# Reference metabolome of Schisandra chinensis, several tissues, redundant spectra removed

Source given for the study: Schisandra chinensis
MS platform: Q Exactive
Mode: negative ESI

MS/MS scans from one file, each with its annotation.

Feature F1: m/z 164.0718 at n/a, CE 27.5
strong (over 25%)	147.045 [C9H7O2-] 164.072 [C9H10NO2- precursor] 72.009 [C2H2NO2-]
weak (up to 25%)	121.030 [C7H5O2-] 120.054 137.024 148.049 150.032 119.050 [C8H7O-] 59.014 109.029 93.035 77.040 103.056
Assignment: Putatively Phenylalanine (C9H11NO2, [M-H]-): NC(Cc1ccccc1)C(=O)O

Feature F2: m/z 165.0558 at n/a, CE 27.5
strong (over 25%)	150.032 [C8H6O3-•] 121.030 [C7H5O2-]
weak (up to 25%)	137.025 [C7H5O3-] 75.009 [C2H3O3-] 165.056 [C9H9O3- precursor] 148.049 109.030 [C6H5O2-] 87.009 [C3H3O3-] 105.019 122.039 92.998 93.035 [C6H5O-] 151.036 67.019 [C4H3O-] 123.046 [C7H7O2-] 149.010 59.014 72.009 65.003 71.014 77.040 149.024
Assignment: Composition C9H9O3-; not identified further. Class: Phenols.

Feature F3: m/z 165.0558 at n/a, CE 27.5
strong (over 25%)	150.032 [C8H6O3-•]
weak (up to 25%)	122.038 [C7H6O2-•] 165.056 [C9H9O3- precursor] 151.036
Assignment: Composition C9H9O3-; not identified further.

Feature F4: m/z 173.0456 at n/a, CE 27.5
strong (over 25%)	93.035 [C6H5O-] 73.030 [C3H5O2-] 111.045 [C6H7O2-]
weak (up to 25%)	137.025 [C7H5O3-] 83.050 [C5H7O-] 99.045 [C5H7O2-] 99.009 [C4H3O3-] 71.014 [C3H3O2-] 85.030 [C4H5O2-] 155.035 [C7H7O4-] 173.046 [C7H9O5- precursor] 81.035 [C5H5O-] 142.999 [C5H3O5-] 143.035 [C6H7O4-] 129.019 [C5H5O4-] 94.038 65.040 55.019 57.035 112.988 59.014
Assignment: Composition C7H9O5-; not identified further.

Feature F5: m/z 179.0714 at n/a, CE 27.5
strong (over 25%)	164.048 [C9H8O3-•] 135.045 [C8H7O2-] 121.030 [C7H5O2-] 87.009 [C3H3O3-]
weak (up to 25%)	161.046 59.014 [C2H3O2-] 71.014 [C3H3O2-] 99.009 [C4H3O3-] 85.030 [C4H5O2-] 179.072 [C10H11O3- precursor] 117.019 136.940 78.959 125.025 [C6H5O3-] 101.024 [C4H5O3-] 165.051 89.025 [C3H5O3-] 149.024 [C8H5O3-] 134.038 73.030 [C3H5O2-] 96.969 141.019 97.029 107.050 75.009 83.014 69.034 136.049 164.011 93.035 113.025 159.030
Assignment: Likely formula C10H12O3 ([M-H]-, ion C10H11O3-).

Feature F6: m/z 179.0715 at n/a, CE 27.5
strong (over 25%)	57.035 [C3H5O-] 135.045 [C8H7O2-] 121.030 [C7H5O2-] 179.071 [C10H11O3- precursor]
weak (up to 25%)	135.082 [C9H11O-] 59.014 [C2H3O2-] 71.014 [C3H3O2-] 87.009 [C3H3O3-] 89.025 [C3H5O3-] 93.035 [C6H5O-] 109.030 [C6H5O2-] 134.037 136.049 161.046 85.030 149.025 122.033 164.048 113.024 101.024
Assignment: Composition C10H11O3-; not identified further.

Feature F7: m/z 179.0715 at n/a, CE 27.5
strong (over 25%)	179.071 [C10H11O3- precursor] 135.082 [C9H11O-] 87.009 [C3H3O3-]
weak (up to 25%)	59.014 [C2H3O2-] 71.014 [C3H3O2-] 161.046 164.048 [C9H8O3-•] 146.037 [C9H6O2-•] 135.046 [C8H7O2-] 99.009 [C4H3O3-] 85.029 [C4H5O2-] 89.024 [C3H5O3-] 117.019 125.024 [C6H5O3-] 119.050 [C8H7O-] 151.003 101.025 [C4H5O3-] 149.025 [C8H5O3-] 164.012 97.029 [C5H5O2-] 121.029 [C7H5O2-] 141.019 93.035 [C6H5O-] 69.034 [C4H5O-] 107.014 73.029 [C3H5O2-] 105.071 [C8H9-] 161.060 63.024 [C5H3-] 60.993 [CHO3-] 153.092 136.085 57.035 83.014 137.024 101.040
Assignment: Likely formula C10H12O3 ([M-H]-, ion C10H11O3-).

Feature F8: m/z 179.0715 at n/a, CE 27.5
strong (over 25%)	135.082 [C9H11O-] 179.072 [C10H11O3- precursor] 135.045 [C8H7O2-] 57.035 [C3H5O-] 59.014 [C2H3O2-]
weak (up to 25%)	87.009 [C3H3O3-] 71.014 [C3H3O2-] 161.046 89.025 [C3H5O3-] 164.011 121.030 [C7H5O2-] 85.029 [C4H5O2-] 136.077 99.009 [C4H3O3-] 136.085 117.020 125.025 95.014 101.024 109.030 164.048 72.993 83.014 141.020 151.040 107.051 73.030 113.025
Assignment: Likely formula C10H12O3 ([M-H]-, ion C10H11O3-).

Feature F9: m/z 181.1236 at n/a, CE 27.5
strong (over 25%)	181.124 [C11H17O2- precursor] 73.030 [C3H5O2-]
weak (up to 25%)	163.113 [C11H15O-] 166.027 151.003 69.041 59.014 [C2H3O2-] 123.009 69.036 71.014 [C3H3O2-] 93.035 [C6H5O-] 85.030 [C4H5O2-] 101.024 65.003 113.061 109.029 89.024 136.988
Assignment: Composition C11H17O2-; not identified further.

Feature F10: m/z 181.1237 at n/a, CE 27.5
strong (over 25%)	181.124 [C11H17O2- precursor] 73.030 [C3H5O2-]
weak (up to 25%)	163.113 [C11H15O-] 59.014 [C2H3O2-] 111.082 [C7H11O-] 166.027 151.003 93.035 [C6H5O-] 123.009 71.014 [C3H3O2-] 55.019 [C3H3O-] 137.025 101.025 65.003 [C4HO-] 89.024 97.030 [C5H5O2-] 138.020 85.030 [C4H5O2-] 111.045 [C6H7O2-] 83.050 109.030 166.999 177.000
Assignment: Composition C11H17O2-; not identified further.

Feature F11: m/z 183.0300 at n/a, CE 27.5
strong (over 25%)	139.040 [C7H7O3-] 97.030 [C5H5O2-] 95.050 [C6H7O-] 183.030 [C8H7O5- precursor] 71.050
weak (up to 25%)	115.040 165.019 [C8H5O4-] 55.019 [C3H3O-] 112.040 124.041 69.035 [C4H5O-] 167.995 140.044 59.014 168.007 93.035 123.009 140.072
Assignment: Likely formula C8H8O5 ([M-H]-, ion C8H7O5-).
Possible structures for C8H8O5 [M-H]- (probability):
- 2,4,6-trihydroxy-3-methylbenzoic acid, Cc1c(O)cc(O)c(C(=O)O)c1O: 0.47
- 2-(4-hydroxy-2-methyl-6-oxopyran-3-yl)acetic acid, Cc1oc(=O)cc(O)c1CC(=O)O: 0.03
- not listed: 0.50

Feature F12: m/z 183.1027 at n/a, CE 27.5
strong (over 25%)	183.103 [C10H15O3- precursor] 125.061 [C7H9O2-]
weak (up to 25%)	123.082 [C8H11O-] 57.035 [C3H5O-] 105.071 167.993 105.998 61.976 73.029
Assignment: Composition C10H15O3-; not identified further.

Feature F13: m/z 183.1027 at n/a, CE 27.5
strong (over 25%)	69.035 [C4H5O-] 183.103 [C10H15O3- precursor] 57.035 [C3H5O-] 139.113 [C9H15O-] 111.082 [C7H11O-] 71.050 [C4H7O-]
weak (up to 25%)	167.994 123.082 [C8H11O-] 164.984 113.060 [C6H9O2-] 65.003 [C4HO-] 67.019 [C4H3O-] 95.014 [C5H3O2-] 111.009 [C5H3O3-] 51.957
Assignment: Composition C10H15O3-; not identified further.

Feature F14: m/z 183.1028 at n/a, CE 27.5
strong (over 25%)	85.066 [C5H9O-] 183.103 [C10H15O3- precursor] 97.030 [C5H5O2-] 69.035 [C4H5O-]
weak (up to 25%)	139.113 [C9H15O-] 57.035 [C3H5O-] 111.082 [C7H11O-] 71.050 [C4H7O-] 123.082 [C8H11O-] 113.061 167.993 86.069 85.030 95.051 139.040
Assignment: Composition C10H15O3-; not identified further.

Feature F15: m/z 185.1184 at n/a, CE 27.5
strong (over 25%)	59.014 [C2H3O2-]
weak (up to 25%)	185.118 [C10H17O3- precursor]
Assignment: Composition C10H17O3-; not identified further.

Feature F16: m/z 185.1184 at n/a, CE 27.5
strong (over 25%)	59.014 [C2H3O2-]
weak (up to 25%)	185.118 [C10H17O3- precursor]
Assignment: Composition C10H17O3-; not identified further.

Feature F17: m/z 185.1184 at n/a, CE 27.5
strong (over 25%)	185.118 [C10H17O3- precursor]
weak (up to 25%)	167.108 [C10H15O2-] 155.108 [C9H15O2-] 85.030 [C4H5O2-] 59.014 [C2H3O2-] 139.113 [C9H15O-] 137.097 [C9H13O-] 97.066 [C6H9O-] 149.097 [C10H13O-] 81.071 [C6H9-] 141.093 [C8H13O2-] 141.129 [C9H17O-] 183.103 57.034 [C3H5O-] 157.123 [C9H17O2-] 140.898 156.111
Assignment: Composition C10H17O3-; not identified further.

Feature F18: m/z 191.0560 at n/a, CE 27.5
strong (over 25%)	191.056 [C7H11O6- precursor] 85.030 [C4H5O2-]
weak (up to 25%)	93.035 [C6H5O-] 87.009 [C3H3O3-] 127.040 [C6H7O3-] 111.009 59.014 [C2H3O2- acetate or sugar cross-ring ion] 173.045 [C7H9O5-] 71.014 [C3H3O2-] 109.030 [C6H5O2-] 111.045 [C6H7O2-] 171.030 73.029 [C3H5O2-] 83.050 [C5H7O-] 67.019 [C4H3O-] 57.035 [C3H5O-] 69.035 [C4H5O-] 99.045 [C5H7O2-] 81.035 [C5H5O-]
Assignment: [M-H]- of Quinic acid (C7H12O6); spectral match. O=C(O)C1(O)CC(O)C(O)C(O)C1
